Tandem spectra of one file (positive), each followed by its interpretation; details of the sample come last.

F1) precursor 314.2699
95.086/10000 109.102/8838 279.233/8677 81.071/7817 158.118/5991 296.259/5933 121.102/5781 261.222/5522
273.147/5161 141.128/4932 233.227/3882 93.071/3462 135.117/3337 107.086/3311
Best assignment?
Ion formula C18H36NO3+; adduct and structure open. RT 6.7 min.
Annotated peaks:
- 81.071: C6H9+
- 93.071: C7H9+
- 95.086: C7H11+
- 107.086: C8H11+
- 109.102: C8H13+
- 121.102: C9H13+
- 135.117: C10H15+
- 141.128: C9H17O+
- 158.118: C8H16NO2+
- 233.227: C17H29+ loss of CH7NO3
- 261.222: C18H29O+ loss of 2 H2O + NH3
- 279.233: C18H31O2+ loss of H2O + NH3
- 296.259: C18H34NO2+ loss of H2O

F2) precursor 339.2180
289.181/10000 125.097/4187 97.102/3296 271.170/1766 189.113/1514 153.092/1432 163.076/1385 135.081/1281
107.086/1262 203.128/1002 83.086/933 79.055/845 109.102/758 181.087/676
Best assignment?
Ion formula C19H31O5+; adduct and structure open. RT 6.8 min.
Annotated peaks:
- 79.055: C6H7+
- 83.086: C6H11+
- 97.102: C7H13+
- 107.086: C8H11+
- 109.102: C8H13+
- 125.097: C8H13O+
- 135.081: C9H11O+
- 153.092: C9H13O2+
- 163.076: C10H11O2+
- 181.087: C10H13O3+
- 189.113: C9H17O4+
- 203.128: C10H19O4+
- 271.170: C18H23O2+ loss of CH8O3
- 289.181: C18H25O3+ loss of CH6O2

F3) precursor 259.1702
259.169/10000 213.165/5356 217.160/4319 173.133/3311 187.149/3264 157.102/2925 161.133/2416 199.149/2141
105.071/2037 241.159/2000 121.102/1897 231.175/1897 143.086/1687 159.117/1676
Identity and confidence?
Ion formula C17H23O2+; adduct and structure open. RT 6.8 min.
Annotated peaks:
- 105.071: C8H9+
- 121.102: C9H13+
- 143.086: C11H11+
- 157.102: C12H13+
- 159.117: C12H15+
- 161.133: C12H17+ loss of C5H6O2
- 173.133: C13H17+ loss of C4H6O2
- 187.149: C14H19+ loss of C3H4O2
- 199.149: C15H19+ loss of C2H4O2
- 213.165: C16H21+ loss of CH2O2
- 217.160: C15H21O+ loss of C2H2O
- 231.175: C16H23O+ loss of CO
- 259.169: C17H23O2+ precursor

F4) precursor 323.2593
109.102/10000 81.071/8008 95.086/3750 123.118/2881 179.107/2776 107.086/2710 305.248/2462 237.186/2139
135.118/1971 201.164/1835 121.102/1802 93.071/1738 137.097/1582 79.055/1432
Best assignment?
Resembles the [M+H]+ spectrum of FA 20:2 (m/z 309.2788); the precursor differs by +O -H2. Ion C20H35O3+, neutral C20H34O3. The scaffold is a hypothesis. RT 6.8 min.
Annotated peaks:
- 79.055: C6H7+
- 81.071: C6H9+
- 93.071: C7H9+
- 95.086: C7H11+
- 107.086: C8H11+
- 109.102: C8H13+
- 121.102: C9H13+
- 123.118: C9H15+
- 135.118: C10H15+
- 137.097: C9H13O+
- 305.248: C20H33O2+ loss of H2O

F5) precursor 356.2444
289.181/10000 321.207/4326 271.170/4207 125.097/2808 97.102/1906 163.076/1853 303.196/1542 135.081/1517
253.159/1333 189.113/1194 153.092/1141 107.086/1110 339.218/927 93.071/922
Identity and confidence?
Ion formula C19H34NO5+; adduct and structure open. RT 6.8 min.
Annotated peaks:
- 93.071: C7H9+
- 97.102: C7H13+
- 107.086: C8H11+
- 125.097: C8H13O+
- 135.081: C9H11O+
- 153.092: C9H13O2+
- 163.076: C10H11O2+
- 189.113: C9H17O4+
- 253.159: C18H21O+
- 271.170: C18H23O2+ loss of CH11NO3
- 289.181: C18H25O3+ loss of CH9NO2
- 303.196: C19H27O3+ loss of 2 H2O + NH3
- 321.207: C19H29O4+ loss of H2O + NH3
- 339.218: C19H31O5+ loss of NH3

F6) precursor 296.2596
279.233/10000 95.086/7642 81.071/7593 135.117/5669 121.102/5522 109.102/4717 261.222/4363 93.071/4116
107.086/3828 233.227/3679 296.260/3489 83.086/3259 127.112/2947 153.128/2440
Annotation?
Ion formula C18H34NO2+; adduct and structure open. RT 6.7 min.
Annotated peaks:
- 81.071: C6H9+
- 83.086: C6H11+
- 93.071: C7H9+
- 95.086: C7H11+
- 107.086: C8H11+
- 109.102: C8H13+
- 121.102: C9H13+
- 127.112: C8H15O+
- 135.117: C10H15+
- 153.128: C10H17O+
- 233.227: C17H29+ loss of CH5NO2
- 261.222: C18H29O+ loss of H2O + NH3
- 279.233: C18H31O2+ loss of NH3
- 296.260: C18H34NO2+ precursor

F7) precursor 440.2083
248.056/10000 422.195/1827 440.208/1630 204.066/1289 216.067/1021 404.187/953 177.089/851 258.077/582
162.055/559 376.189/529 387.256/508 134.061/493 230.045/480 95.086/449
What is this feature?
Ion formula C25H30NO6+; adduct and structure open. RT 6.7 min.
Annotated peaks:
- 95.086: C7H11+
- 134.061: C8H8NO+
- 162.055: C9H8NO2+
- 204.066: C11H10NO3+
- 216.067: C12H10NO3+
- 230.045: C12H8NO4+
- 248.056: C12H10NO5+
- 258.077: C14H12NO4+
- 404.187: C25H26NO4+ loss of 2 H2O
- 440.208: C25H30NO6+ precursor

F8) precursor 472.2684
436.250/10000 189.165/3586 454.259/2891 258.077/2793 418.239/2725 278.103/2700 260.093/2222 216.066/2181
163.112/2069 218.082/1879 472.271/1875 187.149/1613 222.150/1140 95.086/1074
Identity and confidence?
Ion formula C27H38NO6+; adduct and structure open. RT 6.7 min.
Annotated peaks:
- 95.086: C7H11+
- 163.112: C11H15O+
- 187.149: C14H19+
- 189.165: C14H21+
- 216.066: C12H10NO3+
- 218.082: C12H12NO3+
- 222.150: C13H20NO2+
- 258.077: C14H12NO4+
- 260.093: C14H14NO4+
- 278.103: C14H16NO5+
- 418.239: C27H32NO3+ loss of 3 H2O
- 436.250: C27H34NO4+ loss of 2 H2O
- 472.271: C27H38NO6+ precursor

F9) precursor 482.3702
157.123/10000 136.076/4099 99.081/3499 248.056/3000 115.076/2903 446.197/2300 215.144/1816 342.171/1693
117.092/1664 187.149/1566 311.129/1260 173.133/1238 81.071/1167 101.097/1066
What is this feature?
Ion formula C24H52NO8+; adduct and structure open. RT 6.8 min.
Annotated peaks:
- 81.071: C6H9+
- 99.081: C6H11O+
- 101.097: C6H13O+
- 115.076: C6H11O2+
- 117.092: C6H13O2+
- 157.123: C9H17O2+
- 173.133: C13H17+
- 187.149: C14H19+
- 215.144: C15H19O+

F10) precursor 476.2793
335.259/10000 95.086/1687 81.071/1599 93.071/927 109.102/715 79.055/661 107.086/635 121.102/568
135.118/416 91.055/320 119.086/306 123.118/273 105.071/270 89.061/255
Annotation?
Lipid: LPE 18:3 (C23H42NO7P, [M+H]+). RT 6.7 min.
Annotated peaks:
- 79.055: C6H7+
- 81.071: C6H9+
- 93.071: C7H9+
- 95.086: C7H11+
- 107.086: C8H11+
- 109.102: C8H13+
- 121.102: C9H13+
- 135.118: C10H15+
- 335.259: C21H35O3+

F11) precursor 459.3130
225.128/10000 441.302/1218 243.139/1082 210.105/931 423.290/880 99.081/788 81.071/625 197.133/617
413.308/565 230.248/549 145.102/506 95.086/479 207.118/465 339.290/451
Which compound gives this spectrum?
Ion formula C28H43O5+; adduct and structure open. RT 6.8 min.
Annotated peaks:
- 81.071: C6H9+
- 95.086: C7H11+
- 99.081: C6H11O+
- 145.102: C11H13+
- 197.133: C15H17+
- 207.118: C16H15+
- 225.128: C16H17O+
- 243.139: C16H19O2+
- 339.290: C21H39O3+
- 413.308: C27H41O3+ loss of CH2O2
- 423.290: C28H39O3+ loss of 2 H2O
- 441.302: C28H41O4+ loss of H2O

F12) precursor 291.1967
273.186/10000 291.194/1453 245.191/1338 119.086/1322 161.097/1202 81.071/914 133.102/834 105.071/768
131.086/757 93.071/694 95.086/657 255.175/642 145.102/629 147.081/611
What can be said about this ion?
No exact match. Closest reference: Prostaglandin A1, CCCCCC(O)C=CC1C=CC(=O)C1CCCCCCC(=O)O ([M+H-H2O]+ 319.2268), shifted by -28.0313 (-C2H4). Ion formula C18H27O3+. Treat the relationship as a lead only. RT 6.8 min.
Annotated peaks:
- 81.071: C6H9+
- 93.071: C7H9+
- 95.086: C7H11+
- 105.071: C8H9+
- 119.086: C9H11+
- 131.086: C10H11+
- 133.102: C10H13+
- 145.102: C11H13+
- 147.081: C10H11O+
- 161.097: C11H13O+
- 245.191: C17H25O+ loss of CH2O2
- 255.175: C18H23O+ loss of 2 H2O
- 273.186: C18H25O2+ loss of H2O
- 291.194: C18H27O3+ precursor

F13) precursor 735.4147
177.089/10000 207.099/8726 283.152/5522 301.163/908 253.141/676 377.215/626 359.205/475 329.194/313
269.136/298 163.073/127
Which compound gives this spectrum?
No annotation. RT 6.8 min.

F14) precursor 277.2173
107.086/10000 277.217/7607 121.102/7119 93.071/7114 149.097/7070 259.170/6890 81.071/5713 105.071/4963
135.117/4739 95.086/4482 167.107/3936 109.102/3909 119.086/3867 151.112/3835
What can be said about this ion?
Ion formula C18H29O2+; adduct and structure open. RT 6.6 min.
Annotated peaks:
- 81.071: C6H9+
- 93.071: C7H9+
- 95.086: C7H11+
- 105.071: C8H9+
- 107.086: C8H11+
- 109.102: C8H13+
- 119.086: C9H11+
- 121.102: C9H13+
- 135.117: C10H15+
- 149.097: C10H13O+
- 151.112: C10H15O+
- 167.107: C10H15O2+
- 277.217: C18H29O2+ precursor

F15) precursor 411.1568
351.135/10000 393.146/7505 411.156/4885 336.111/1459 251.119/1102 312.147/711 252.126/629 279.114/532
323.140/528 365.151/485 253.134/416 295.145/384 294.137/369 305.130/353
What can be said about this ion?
Ion C22H23N2O6+, likely [M+H]+ of C22H22N2O6; structure open. RT 6.8 min.
Annotated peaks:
- 251.119: C16H15N2O+
- 253.134: C16H17N2O+
- 279.114: C17H15N2O2+
- 323.140: C19H19N2O3+ loss of C3H4O3
- 336.111: C19H16N2O4+•
- 351.135: C20H19N2O4+ loss of C2H4O2
- 365.151: C21H21N2O4+ loss of CH2O2
- 393.146: C22H21N2O5+ loss of H2O
- 411.156: C22H23N2O6+ precursor

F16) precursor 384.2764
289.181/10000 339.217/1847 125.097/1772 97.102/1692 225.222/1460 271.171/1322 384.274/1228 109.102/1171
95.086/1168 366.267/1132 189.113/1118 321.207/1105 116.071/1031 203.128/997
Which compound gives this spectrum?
Ion formula C21H38NO5+; adduct and structure open. RT 6.8 min.
Annotated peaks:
- 95.086: C7H11+
- 97.102: C7H13+
- 109.102: C8H13+
- 125.097: C8H13O+
- 189.113: C9H17O4+
- 203.128: C10H19O4+
- 225.222: C15H29O+
- 271.171: C18H23O2+
- 289.181: C18H25O3+ loss of C3H13NO2
- 321.207: C19H29O4+ loss of C2H9NO
- 339.217: C19H31O5+ loss of C2H7N
- 366.267: C21H36NO4+ loss of H2O
- 384.274: C21H38NO5+ precursor

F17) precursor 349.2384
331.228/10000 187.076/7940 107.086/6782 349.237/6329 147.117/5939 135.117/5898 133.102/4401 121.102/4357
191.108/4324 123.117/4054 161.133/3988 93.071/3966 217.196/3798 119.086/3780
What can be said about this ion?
Ion formula C21H33O4+; adduct and structure open. RT 6.7 min.
Annotated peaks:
- 93.071: C7H9+
- 107.086: C8H11+
- 119.086: C9H11+
- 121.102: C9H13+
- 123.117: C9H15+
- 133.102: C10H13+
- 135.117: C10H15+
- 147.117: C11H15+
- 161.133: C12H17+
- 187.076: C12H11O2+
- 191.108: C12H15O2+
- 217.196: C16H25+
- 331.228: C21H31O3+ loss of H2O
- 349.237: C21H33O4+ precursor
Candidates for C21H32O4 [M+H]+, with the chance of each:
- CC(=O)C1(O)CCC2C3CCC4CC(O)CCC4(C)C3C(=O)CC21C, p=0.12
- other, p=0.88

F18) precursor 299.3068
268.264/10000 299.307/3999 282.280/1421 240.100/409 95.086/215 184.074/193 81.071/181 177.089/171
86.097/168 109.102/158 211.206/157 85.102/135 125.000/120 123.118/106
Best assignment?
Ion C18H39N2O+, likely [M+H]+ of C18H38N2O; structure open. RT 6.7 min.
Annotated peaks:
- 268.264: C17H34NO+ loss of CH5N
- 282.280: C18H36NO+ loss of NH3
- 299.307: C18H39N2O+ precursor
Candidates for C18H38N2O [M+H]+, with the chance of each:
- N-[3-(methylamino)propyl]tetradecanamide, CCCCCCCCCCCCCC(=O)NCCCNC, p=0.58
- other, p=0.42

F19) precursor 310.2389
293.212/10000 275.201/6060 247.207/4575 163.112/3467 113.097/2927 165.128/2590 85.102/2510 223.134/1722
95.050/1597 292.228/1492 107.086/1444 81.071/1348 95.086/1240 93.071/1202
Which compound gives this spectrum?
Ion formula C18H32NO3+; adduct and structure open. RT 6.8 min.
Annotated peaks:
- 81.071: C6H9+
- 85.102: C6H13+
- 93.071: C7H9+
- 95.050: C6H7O+
- 95.086: C7H11+
- 107.086: C8H11+
- 113.097: C7H13O+
- 163.112: C11H15O+
- 165.128: C11H17O+
- 223.134: C13H19O3+ loss of C5H13N
- 247.207: C17H27O+ loss of CH5NO2
- 275.201: C18H27O2+ loss of H2O + NH3
- 292.228: C18H30NO2+ loss of H2O
- 293.212: C18H29O3+ loss of NH3

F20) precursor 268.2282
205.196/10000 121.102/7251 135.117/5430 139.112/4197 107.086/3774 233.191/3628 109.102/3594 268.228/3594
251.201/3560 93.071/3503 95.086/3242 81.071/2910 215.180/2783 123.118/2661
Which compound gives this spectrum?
Ion formula C16H30NO2+; adduct and structure open. RT 6.8 min.
Annotated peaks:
- 81.071: C6H9+
- 93.071: C7H9+
- 95.086: C7H11+
- 107.086: C8H11+
- 109.102: C8H13+
- 121.102: C9H13+
- 123.118: C9H15+
- 135.117: C10H15+
- 139.112: C9H15O+
- 205.196: C15H25+ loss of CH5NO2
- 215.180: C16H23+ loss of 2 H2O + NH3
- 233.191: C16H25O+ loss of H2O + NH3
- 251.201: C16H27O2+ loss of NH3
- 268.228: C16H30NO2+ precursor

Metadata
Species: Epicoccum nigrum
Mass spectrometer: Q Exactive
Preparation in this study: Crude extracts of 1 L cultures grown for 1 week; analysed on a Q Exactive mass spectrometer.
Time: 1 week
Strain: cf0051
Setting: dark
Material: crude extract of culture
Study: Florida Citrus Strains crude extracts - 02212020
